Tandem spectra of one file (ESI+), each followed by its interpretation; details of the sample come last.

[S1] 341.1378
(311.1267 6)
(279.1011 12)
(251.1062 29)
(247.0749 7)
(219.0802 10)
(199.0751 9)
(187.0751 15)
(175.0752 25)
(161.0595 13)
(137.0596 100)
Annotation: Ion formula C20H21O5+; adduct and structure open. Retention 9.6 min.
Ranked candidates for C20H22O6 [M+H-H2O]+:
Dehydrodiconiferyl alcohol, COc1cc(C2Oc3c(OC)cc(C=CCO)cc3C2CO)ccc1O (9%)
COc1cc(C2Oc3cc(C=CCO)cc(OC)c3C2CO)ccc1O (3%)
not listed (88%)
Peak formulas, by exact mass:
311.1267: C19H19O4+ (loss of CH2O)
279.1011: C18H15O3+ (loss of C2H6O2)
251.1062: C17H15O2+ (loss of C3H6O3)
247.0749: C17H11O2+ (loss of C3H10O3)
219.0802: C16H11O+
199.0751: C13H11O2+
187.0751: C12H11O2+
175.0752: C11H11O2+
161.0595: C10H9O2+
137.0596: C8H9O2+

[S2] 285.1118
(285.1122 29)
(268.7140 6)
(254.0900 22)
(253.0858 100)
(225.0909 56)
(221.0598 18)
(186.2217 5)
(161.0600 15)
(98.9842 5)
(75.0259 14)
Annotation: Ion formula C17H17O4+; adduct and structure open. Retention 9.8 min.
Peak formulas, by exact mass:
285.1122: C17H17O4+ precursor
253.0858: C16H13O3+ (loss of CH4O)
225.0909: C15H13O2+ (loss of C2H4O2)
221.0598: C15H9O2+ (loss of C2H8O2)
161.0600: C10H9O2+

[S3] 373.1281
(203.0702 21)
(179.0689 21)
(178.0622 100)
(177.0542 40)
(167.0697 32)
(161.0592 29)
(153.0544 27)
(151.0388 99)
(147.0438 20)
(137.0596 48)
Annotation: Ion formula C20H21O7+; adduct and structure open. Retention 9.8 min.
Peak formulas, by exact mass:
203.0702: C12H11O3+
178.0622: C10H10O3+•
177.0542: C10H9O3+
167.0697: C9H11O3+
161.0592: C10H9O2+
153.0544: C8H9O3+
151.0388: C8H7O3+
147.0438: C9H7O2+
137.0596: C8H9O2+

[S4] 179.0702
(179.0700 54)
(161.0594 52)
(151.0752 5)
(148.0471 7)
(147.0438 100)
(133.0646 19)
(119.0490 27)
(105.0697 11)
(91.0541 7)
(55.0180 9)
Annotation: [M+H]+ of Coniferyl aldehyde (C10H10O3); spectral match. c1(O)ccc(C=CC=O)cc1OC. Class: Phenols. Co-elutes with S3, which gives this ion as a fragment: possibly formed in the source. Retention 9.8 min.
Peak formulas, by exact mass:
179.0700: C10H11O3+ precursor
161.0594: C10H9O2+ (loss of H2O)
151.0752: C9H11O2+ (loss of CO)
147.0438: C9H7O2+ coumaroyl acylium
133.0646: C9H9O+ (loss of CH2O2)
119.0490: C8H7O+ (loss of C2H4O2)
105.0697: C8H9+ (loss of C2H2O3)
91.0541: C7H7+ benzyl/tropylium
55.0180: C3H3O+

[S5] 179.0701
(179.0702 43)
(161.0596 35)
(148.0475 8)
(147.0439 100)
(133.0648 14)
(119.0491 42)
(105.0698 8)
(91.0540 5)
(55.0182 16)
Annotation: [M+H]+, C10H10O3, COc1cc(C=CC=O)ccc1O, Coniferyl aldehyde [level 2]. (Benzenoids / Phenols). Retention 9.6 min.
Peak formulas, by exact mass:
179.0702: C10H11O3+ precursor
161.0596: C10H9O2+ (loss of H2O)
147.0439: C9H7O2+ coumaroyl acylium
133.0648: C9H9O+ (loss of CH2O2)
119.0491: C8H7O+ (loss of C2H4O2)
105.0698: C8H9+ (loss of C2H2O3)
91.0540: C7H7+ benzyl/tropylium
55.0182: C3H3O+

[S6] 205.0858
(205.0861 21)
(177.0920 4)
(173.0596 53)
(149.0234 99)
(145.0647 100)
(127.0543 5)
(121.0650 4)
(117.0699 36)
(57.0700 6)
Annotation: Ion formula C12H13O3+; adduct and structure open. Retention 9.7 min.
Peak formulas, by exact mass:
205.0861: C12H13O3+ precursor
173.0596: C11H9O2+ (loss of CH4O)
149.0234: C8H5O3+ (loss of C4H8)
145.0647: C10H9O+ (loss of C2H4O2)
127.0543: C10H7+ (loss of C2H6O3)
121.0650: C8H9O+ (loss of C4H4O2)
117.0699: C9H9+ (loss of C3H4O3)
57.0700: C4H9+

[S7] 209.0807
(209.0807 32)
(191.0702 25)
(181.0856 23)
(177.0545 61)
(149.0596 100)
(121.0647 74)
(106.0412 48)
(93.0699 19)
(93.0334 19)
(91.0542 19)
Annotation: Ion formula C11H13O4+; adduct and structure open. Retention 9.9 min.
Peak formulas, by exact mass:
209.0807: C11H13O4+ precursor
191.0702: C11H11O3+ (loss of H2O)
181.0856: C10H13O3+ (loss of CO)
177.0545: C10H9O3+ (loss of CH4O)
149.0596: C9H9O2+ (loss of C2H4O2)
121.0647: C8H9O+ (loss of C3H4O3)
106.0412: C7H6O+•
93.0699: C7H9+
93.0334: C6H5O+
91.0542: C7H7+

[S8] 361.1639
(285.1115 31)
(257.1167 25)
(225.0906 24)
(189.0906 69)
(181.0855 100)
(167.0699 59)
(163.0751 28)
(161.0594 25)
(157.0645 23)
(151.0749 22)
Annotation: Ion formula C20H25O6+; adduct and structure open. Retention 9.5 min.
Peak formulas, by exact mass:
285.1115: C17H17O4+ (loss of C3H8O2)
257.1167: C16H17O3+
225.0906: C15H13O2+
189.0906: C12H13O2+
181.0855: C10H13O3+
167.0699: C9H11O3+
163.0751: C10H11O2+
161.0594: C10H9O2+
157.0645: C11H9O+
151.0749: C9H11O2+

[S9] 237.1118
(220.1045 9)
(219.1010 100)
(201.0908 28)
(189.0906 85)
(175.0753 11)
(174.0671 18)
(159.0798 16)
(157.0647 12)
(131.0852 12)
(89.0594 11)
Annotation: C13H17O4+; most likely C13H16O4 as [M+H]+. No structure assigned. Retention 9.5 min.
Ranked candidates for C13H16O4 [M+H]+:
COc1cc(C2OCC3COCC32)ccc1O (34%)
COc1cc(C23COCC2COC3)ccc1O (14%)
not listed (52%)
Peak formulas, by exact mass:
219.1010: C13H15O3+ (loss of H2O)
201.0908: C13H13O2+ (loss of 2 H2O)
189.0906: C12H13O2+ (loss of CH4O2)
175.0753: C11H11O2+ (loss of C2H6O2)
174.0671: C11H10O2+•
159.0798: C11H11O+ (loss of C2H6O3)
157.0647: C11H9O+ (loss of C2H8O3)
131.0852: C10H11+
89.0594: C4H9O2+

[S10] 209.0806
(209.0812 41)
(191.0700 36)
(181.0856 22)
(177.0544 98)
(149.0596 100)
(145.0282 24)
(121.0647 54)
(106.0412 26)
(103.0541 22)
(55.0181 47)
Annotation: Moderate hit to Sinapaldehyde, C(=O)C=Cc1cc(OC)c(O)c(OC)c1; C11H12O4 as [M+H]+. The formula is firmer than the structure. (Phenols). Retention 9.5 min.
Peak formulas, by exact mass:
209.0812: C11H13O4+ precursor
191.0700: C11H11O3+ (loss of H2O)
177.0544: C10H9O3+ (loss of CH4O)
149.0596: C9H9O2+ (loss of C2H4O2)
145.0282: C9H5O2+ (loss of C2H8O2)
121.0647: C8H9O+ (loss of C3H4O3)
103.0541: C8H7+
55.0181: C3H3O+

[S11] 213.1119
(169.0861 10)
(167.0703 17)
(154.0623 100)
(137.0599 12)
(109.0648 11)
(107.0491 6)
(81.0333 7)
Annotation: Ion formula C11H17O4+; adduct and structure open. Retention 9.6 min.
Peak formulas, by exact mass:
169.0861: C9H13O3+ (loss of C2H4O)
167.0703: C9H11O3+ (loss of C2H6O)
154.0623: C8H10O3+•
137.0599: C8H9O2+ (loss of C3H8O2)
109.0648: C7H9O+
107.0491: C7H7O+
81.0333: C5H5O+

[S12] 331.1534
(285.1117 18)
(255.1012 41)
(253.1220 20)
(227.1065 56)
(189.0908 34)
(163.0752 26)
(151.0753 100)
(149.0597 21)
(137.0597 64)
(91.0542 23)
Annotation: C19H23O5+; most likely C19H22O5 as [M+H]+. No structure assigned. Retention 9.5 min.
Peak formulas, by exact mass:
285.1117: C17H17O4+ (loss of C2H6O)
255.1012: C16H15O3+ (loss of C3H8O2)
253.1220: C17H17O2+ (loss of C2H6O3)
227.1065: C15H15O2+
189.0908: C12H13O2+
163.0752: C10H11O2+
151.0753: C9H11O2+
149.0597: C9H9O2+
137.0597: C8H9O2+
91.0542: C7H7+

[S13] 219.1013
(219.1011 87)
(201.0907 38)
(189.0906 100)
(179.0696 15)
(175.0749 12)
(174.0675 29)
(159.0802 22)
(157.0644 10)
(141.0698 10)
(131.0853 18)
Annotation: Ion formula C13H15O3+; adduct and structure open. Retention 9.5 min.
Peak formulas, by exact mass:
219.1011: C13H15O3+ precursor
201.0907: C13H13O2+ (loss of H2O)
189.0906: C12H13O2+ (loss of CH2O)
179.0696: C10H11O3+ (loss of C3H4)
175.0749: C11H11O2+ (loss of C2H4O)
174.0675: C11H10O2+•
159.0802: C11H11O+ (loss of C2H4O2)
157.0644: C11H9O+ (loss of C2H6O2)
141.0698: C11H9+ (loss of C2H6O3)
131.0853: C10H11+ (loss of C3H4O3)

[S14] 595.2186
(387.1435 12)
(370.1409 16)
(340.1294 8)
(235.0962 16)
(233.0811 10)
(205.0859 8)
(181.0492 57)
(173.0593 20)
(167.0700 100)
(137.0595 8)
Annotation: Ion formula C32H35O11+; adduct and structure open. Likely class: Furanoid lignans. Retention 9.6 min.
Peak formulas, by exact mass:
387.1435: C21H23O7+
370.1409: C21H22O6+•
235.0962: C13H15O4+
233.0811: C13H13O4+
205.0859: C12H13O3+
181.0492: C9H9O4+
173.0593: C11H9O2+
167.0700: C9H11O3+
137.0595: C8H9O2+

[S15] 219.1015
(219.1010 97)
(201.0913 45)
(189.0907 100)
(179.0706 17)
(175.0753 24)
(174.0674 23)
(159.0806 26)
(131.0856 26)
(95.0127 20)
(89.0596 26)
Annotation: Ion formula C13H15O3+; adduct and structure open. Possibly formed in the source. Retention 9.9 min.
Peak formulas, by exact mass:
219.1010: C13H15O3+ precursor
201.0913: C13H13O2+ (loss of H2O)
189.0907: C12H13O2+ (loss of CH2O)
179.0706: C10H11O3+ (loss of C3H4)
175.0753: C11H11O2+ (loss of C2H4O)
174.0674: C11H10O2+•
159.0806: C11H11O+ (loss of C2H4O2)
131.0856: C10H11+ (loss of C3H4O3)
95.0127: C5H3O2+

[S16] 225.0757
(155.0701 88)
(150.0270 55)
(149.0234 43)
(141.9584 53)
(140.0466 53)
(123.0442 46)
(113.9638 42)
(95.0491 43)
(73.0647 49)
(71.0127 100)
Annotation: C11H13O5+; most likely C11H12O5 as [M+H]+. No structure assigned. Retention 9.7 min.
Peak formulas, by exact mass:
155.0701: C8H11O3+ (loss of C3H2O2)
149.0234: C8H5O3+ (loss of C3H8O2)
140.0466: C7H8O3+•
123.0442: C7H7O2+
95.0491: C6H7O+
73.0647: C4H9O+
71.0127: C3H3O2+

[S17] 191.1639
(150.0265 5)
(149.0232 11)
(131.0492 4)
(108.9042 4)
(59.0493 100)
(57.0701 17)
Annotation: C10H23O3+; most likely C10H22O3 as [M+H]+. No structure assigned. Likely class: Organooxygen compounds. Retention 9.8 min.
Ranked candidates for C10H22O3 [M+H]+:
1-(1-butoxypropan-2-yloxy)propan-2-ol, CCCCOCC(C)OCC(C)O (19%)
2-(2-butoxypropoxy)propan-1-ol, CCCCOC(C)COC(C)CO (3%)
not listed (78%)
Peak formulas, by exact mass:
59.0493: C3H7O+
57.0701: C4H9+

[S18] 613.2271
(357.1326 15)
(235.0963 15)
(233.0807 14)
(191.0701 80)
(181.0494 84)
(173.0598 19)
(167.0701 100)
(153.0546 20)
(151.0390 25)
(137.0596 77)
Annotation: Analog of HDPP-syringaresinol (COc1cc(C(=O)C(CO)Oc2c(OC)cc(C3OCC4C(c5cc(OC)c(O)c(OC)c5)OCC34)cc2OC)cc(OC)c1O); mass difference -30.0106, -CH2O. So [M+H]+ of C32H36O12. The scaffold is a hypothesis. Retention 9.9 min.
Peak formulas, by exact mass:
357.1326: C20H21O6+
235.0963: C13H15O4+
233.0807: C13H13O4+
191.0701: C11H11O3+
181.0494: C9H9O4+
173.0598: C11H9O2+
167.0701: C9H11O3+
153.0546: C8H9O3+
151.0390: C8H7O3+
137.0596: C8H9O2+

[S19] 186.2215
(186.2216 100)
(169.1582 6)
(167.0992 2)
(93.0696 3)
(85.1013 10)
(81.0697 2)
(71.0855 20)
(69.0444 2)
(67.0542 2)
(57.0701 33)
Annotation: Ion formula C12H28N+; adduct and structure open. Likely class: Organonitrogen compounds. Retention 9.7 min.
Peak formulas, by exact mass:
186.2216: C12H28N+ precursor
85.1013: C6H13+
71.0855: C5H11+
57.0701: C4H9+

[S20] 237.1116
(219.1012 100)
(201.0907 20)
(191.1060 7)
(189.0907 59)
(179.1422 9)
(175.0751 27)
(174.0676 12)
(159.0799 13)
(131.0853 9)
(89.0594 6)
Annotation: C13H17O4+; most likely C13H16O4 as [M+H]+. No structure assigned. Retention 9.7 min.
Ranked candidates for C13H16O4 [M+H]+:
COc1cc(C2OCC3COCC32)ccc1O (34%)
COc1cc(C23COCC2COC3)ccc1O (14%)
not listed (52%)
Peak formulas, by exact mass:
219.1012: C13H15O3+ (loss of H2O)
201.0907: C13H13O2+ (loss of 2 H2O)
191.1060: C12H15O2+ (loss of CH2O2)
189.0907: C12H13O2+ (loss of CH4O2)
175.0751: C11H11O2+ (loss of C2H6O2)
174.0676: C11H10O2+•
159.0799: C11H11O+ (loss of C2H6O3)
131.0853: C10H11+
89.0594: C4H9O2+

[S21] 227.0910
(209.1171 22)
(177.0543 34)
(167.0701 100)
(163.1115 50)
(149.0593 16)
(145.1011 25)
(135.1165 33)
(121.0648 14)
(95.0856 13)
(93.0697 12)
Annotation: C11H15O5+; most likely C11H14O5 as [M+H]+. No structure assigned. Retention 9.9 min.
Peak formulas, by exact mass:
177.0543: C10H9O3+ (loss of CH6O2)
167.0701: C9H11O3+ (loss of C2H4O2)
149.0593: C9H9O2+ (loss of C2H6O3)
121.0648: C8H9O+
95.0856: C7H11+
93.0697: C7H9+

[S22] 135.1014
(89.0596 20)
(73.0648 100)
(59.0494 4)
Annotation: Ion formula C6H15O3+; adduct and structure open. Likely class: Organooxygen compounds. Retention 9.6 min.
Peak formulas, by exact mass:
89.0596: C4H9O2+ (loss of C2H6O)
73.0648: C4H9O+ (loss of C2H6O2)
59.0494: C3H7O+ (loss of C3H8O2)

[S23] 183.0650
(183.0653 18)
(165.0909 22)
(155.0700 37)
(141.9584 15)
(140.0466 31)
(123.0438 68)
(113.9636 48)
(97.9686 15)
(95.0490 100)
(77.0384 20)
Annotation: C9H11O4+; most likely C9H10O4 as [M+H]+. No structure assigned. Retention 9.6 min.
Ranked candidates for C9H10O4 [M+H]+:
Syringaldehyde, COc1cc(C=O)cc(OC)c1O (16%)
not listed (84%)
Peak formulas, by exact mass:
183.0653: C9H11O4+ precursor
155.0700: C8H11O3+ (loss of CO)
140.0466: C7H8O3+•
123.0438: C7H7O2+ (loss of C2H4O2)
95.0490: C6H7O+ (loss of C3H4O3)
77.0384: C6H5+

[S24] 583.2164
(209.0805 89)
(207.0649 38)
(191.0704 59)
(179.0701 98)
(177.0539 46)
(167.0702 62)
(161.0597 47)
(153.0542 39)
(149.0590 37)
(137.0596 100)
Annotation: Ion formula C31H35O11+; adduct and structure open. Retention 9.5 min.
Peak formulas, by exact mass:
209.0805: C11H13O4+
207.0649: C11H11O4+
191.0704: C11H11O3+
179.0701: C10H11O3+
177.0539: C10H9O3+
167.0702: C9H11O3+
161.0597: C10H9O2+
153.0542: C8H9O3+
149.0590: C9H9O2+
137.0596: C8H9O2+

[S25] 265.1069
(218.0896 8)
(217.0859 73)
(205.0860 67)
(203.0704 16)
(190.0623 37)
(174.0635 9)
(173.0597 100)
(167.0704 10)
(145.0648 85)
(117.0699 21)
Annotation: Ion formula C14H17O5+; adduct and structure open. Retention 9.9 min.
Peak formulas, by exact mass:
217.0859: C13H13O3+ (loss of CH4O2)
205.0860: C12H13O3+ (loss of C2H4O2)
203.0704: C12H11O3+ (loss of C2H6O2)
190.0623: C11H10O3+•
173.0597: C11H9O2+ (loss of C3H8O3)
167.0704: C9H11O3+ (loss of C5H6O2)
145.0648: C10H9O+
117.0699: C9H9+

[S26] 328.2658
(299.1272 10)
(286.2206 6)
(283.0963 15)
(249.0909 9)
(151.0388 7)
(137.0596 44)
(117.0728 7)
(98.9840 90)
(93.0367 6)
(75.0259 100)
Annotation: No confident match or formula. Retention 9.6 min.

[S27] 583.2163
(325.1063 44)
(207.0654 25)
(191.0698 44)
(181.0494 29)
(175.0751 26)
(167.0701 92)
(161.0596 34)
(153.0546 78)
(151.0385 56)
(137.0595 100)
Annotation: Ion formula C31H35O11+; adduct and structure open. Retention 9.9 min.
Peak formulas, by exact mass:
325.1063: C19H17O5+
207.0654: C11H11O4+
191.0698: C11H11O3+
181.0494: C9H9O4+
175.0751: C11H11O2+
167.0701: C9H11O3+
161.0596: C10H9O2+
153.0546: C8H9O3+
151.0385: C8H7O3+
137.0595: C8H9O2+

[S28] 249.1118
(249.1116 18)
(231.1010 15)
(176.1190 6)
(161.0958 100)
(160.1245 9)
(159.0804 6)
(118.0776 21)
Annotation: Ion formula C14H17O4+; adduct and structure open. Retention 9.8 min.
Ranked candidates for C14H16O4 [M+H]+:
COC(=O)C1(C)CCc2cc(OC)ccc2C1=O (12%)
not listed (88%)
Peak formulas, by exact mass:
249.1116: C14H17O4+ precursor
231.1010: C14H15O3+ (loss of H2O)
161.0958: C11H13O+ (loss of C3H4O3)
159.0804: C11H11O+ (loss of C3H6O3)
118.0776: C9H10+•

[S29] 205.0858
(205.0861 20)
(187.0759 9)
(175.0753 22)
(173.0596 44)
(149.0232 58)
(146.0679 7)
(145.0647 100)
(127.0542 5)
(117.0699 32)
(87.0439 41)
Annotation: Ion formula C12H13O3+; adduct and structure open. Retention 9.9 min.
Peak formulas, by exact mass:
205.0861: C12H13O3+ precursor
187.0759: C12H11O2+ (loss of H2O)
175.0753: C11H11O2+ (loss of CH2O)
173.0596: C11H9O2+ (loss of CH4O)
149.0232: C8H5O3+ (loss of C4H8)
145.0647: C10H9O+ (loss of C2H4O2)
127.0542: C10H7+ (loss of C2H6O3)
117.0699: C9H9+ (loss of C3H4O3)
87.0439: C4H7O2+

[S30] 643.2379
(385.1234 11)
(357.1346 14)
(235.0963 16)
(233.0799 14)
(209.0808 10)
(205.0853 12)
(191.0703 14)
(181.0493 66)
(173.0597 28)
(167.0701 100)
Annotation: Ion formula C33H39O13+; adduct and structure open. Likely class: Furanoid lignans. Retention 9.6 min.
Peak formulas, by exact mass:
357.1346: C20H21O6+
235.0963: C13H15O4+
233.0799: C13H13O4+
209.0808: C11H13O4+
205.0853: C12H13O3+
191.0703: C11H11O3+
181.0493: C9H9O4+
173.0597: C11H9O2+
167.0701: C9H11O3+

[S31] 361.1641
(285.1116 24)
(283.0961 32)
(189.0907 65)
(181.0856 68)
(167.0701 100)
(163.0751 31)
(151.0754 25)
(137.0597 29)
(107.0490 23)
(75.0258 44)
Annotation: Ion formula C20H25O6+; adduct and structure open. Retention 9.8 min.
Peak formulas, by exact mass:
285.1116: C17H17O4+ (loss of C3H8O2)
283.0961: C17H15O4+ (loss of C3H10O2)
189.0907: C12H13O2+
181.0856: C10H13O3+
167.0701: C9H11O3+
163.0751: C10H11O2+
151.0754: C9H11O2+
137.0597: C8H9O2+
107.0490: C7H7O+

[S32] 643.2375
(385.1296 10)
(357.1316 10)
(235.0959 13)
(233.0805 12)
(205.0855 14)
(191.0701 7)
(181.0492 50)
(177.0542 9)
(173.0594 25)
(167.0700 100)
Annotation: Ion formula C33H39O13+; adduct and structure open. Likely class: Furanoid lignans. Retention 9.5 min.
Peak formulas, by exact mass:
385.1296: C21H21O7+
357.1316: C20H21O6+
235.0959: C13H15O4+
233.0805: C13H13O4+
205.0855: C12H13O3+
191.0701: C11H11O3+
181.0492: C9H9O4+
177.0542: C10H9O3+
173.0594: C11H9O2+
167.0700: C9H11O3+

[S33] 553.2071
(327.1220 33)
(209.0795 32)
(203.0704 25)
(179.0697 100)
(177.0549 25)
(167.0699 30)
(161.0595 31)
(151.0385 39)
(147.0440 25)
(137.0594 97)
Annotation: Ion formula C30H33O10+; adduct and structure open. Retention 9.6 min.
Peak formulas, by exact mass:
327.1220: C19H19O5+
209.0795: C11H13O4+
203.0704: C12H11O3+
179.0697: C10H11O3+
177.0549: C10H9O3+
167.0699: C9H11O3+
161.0595: C10H9O2+
151.0385: C8H7O3+
147.0440: C9H7O2+
137.0594: C8H9O2+

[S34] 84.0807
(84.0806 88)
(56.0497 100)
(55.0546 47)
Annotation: Ion formula C5H10N+; adduct and structure open. Retention 9.5 min.
Peak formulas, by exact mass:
84.0806: C5H10N+ precursor
56.0497: C3H6N+ (loss of C2H4)
55.0546: C4H7+ (loss of CH3N)

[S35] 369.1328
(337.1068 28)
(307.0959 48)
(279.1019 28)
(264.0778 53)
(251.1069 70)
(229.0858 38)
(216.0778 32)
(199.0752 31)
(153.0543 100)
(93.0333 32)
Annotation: C21H21O6+; most likely C21H20O6 as [M+H]+. No structure assigned. Retention 9.7 min.
Peak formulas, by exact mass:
337.1068: C20H17O5+ (loss of CH4O)
307.0959: C19H15O4+ (loss of C2H6O2)
279.1019: C18H15O3+ (loss of C3H6O3)
264.0778: C17H12O3+•
251.1069: C17H15O2+
229.0858: C14H13O3+
216.0778: C13H12O3+•
199.0752: C13H11O2+
153.0543: C8H9O3+
93.0333: C6H5O+

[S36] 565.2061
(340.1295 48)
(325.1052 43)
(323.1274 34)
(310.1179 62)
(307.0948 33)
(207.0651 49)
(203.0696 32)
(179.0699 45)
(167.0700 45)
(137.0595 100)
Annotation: Ion formula C31H33O10+; adduct and structure open. Another ion of the same compound would help confirm this. Retention 9.5 min.
Peak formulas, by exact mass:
340.1295: C20H20O5+•
325.1052: C19H17O5+
323.1274: C20H19O4+
310.1179: C19H18O4+•
307.0948: C19H15O4+
207.0651: C11H11O4+
203.0696: C12H11O3+
179.0699: C10H11O3+
167.0700: C9H11O3+
137.0595: C8H9O2+

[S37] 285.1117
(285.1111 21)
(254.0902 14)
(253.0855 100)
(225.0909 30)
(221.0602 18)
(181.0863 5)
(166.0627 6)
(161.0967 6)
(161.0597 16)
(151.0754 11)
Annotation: Ion formula C17H17O4+; adduct and structure open. Possibly formed in the source. Retention 9.6 min.
Peak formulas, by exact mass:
285.1111: C17H17O4+ precursor
253.0855: C16H13O3+ (loss of CH4O)
225.0909: C15H13O2+ (loss of C2H4O2)
221.0602: C15H9O2+ (loss of C2H8O2)
181.0863: C10H13O3+
161.0967: C11H13O+
161.0597: C10H9O2+
151.0754: C9H11O2+

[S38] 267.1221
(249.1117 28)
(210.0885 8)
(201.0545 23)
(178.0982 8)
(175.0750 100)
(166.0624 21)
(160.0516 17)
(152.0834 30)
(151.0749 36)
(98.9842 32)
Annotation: C14H19O5+; most likely C14H18O5 as [M+H]+. No structure assigned. Retention 9.6 min.
Peak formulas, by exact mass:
249.1117: C14H17O4+ (loss of H2O)
201.0545: C12H9O3+ (loss of C2H10O2)
175.0750: C11H11O2+ (loss of C3H8O3)
166.0624: C9H10O3+•
160.0516: C10H8O2+•
152.0834: C9H12O2+•
151.0749: C9H11O2+

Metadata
Listed for the study as a whole: Bacteria, Fungi
Mass spectrometer: Q Exactive Plus
Extract: 50% methanol soak
Material: wood shavings extract
Method: reverse phase LC-MS/MS, Q Exactive Plus
Title: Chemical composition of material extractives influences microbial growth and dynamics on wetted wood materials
Keywords: metabolomics, built environment, wood
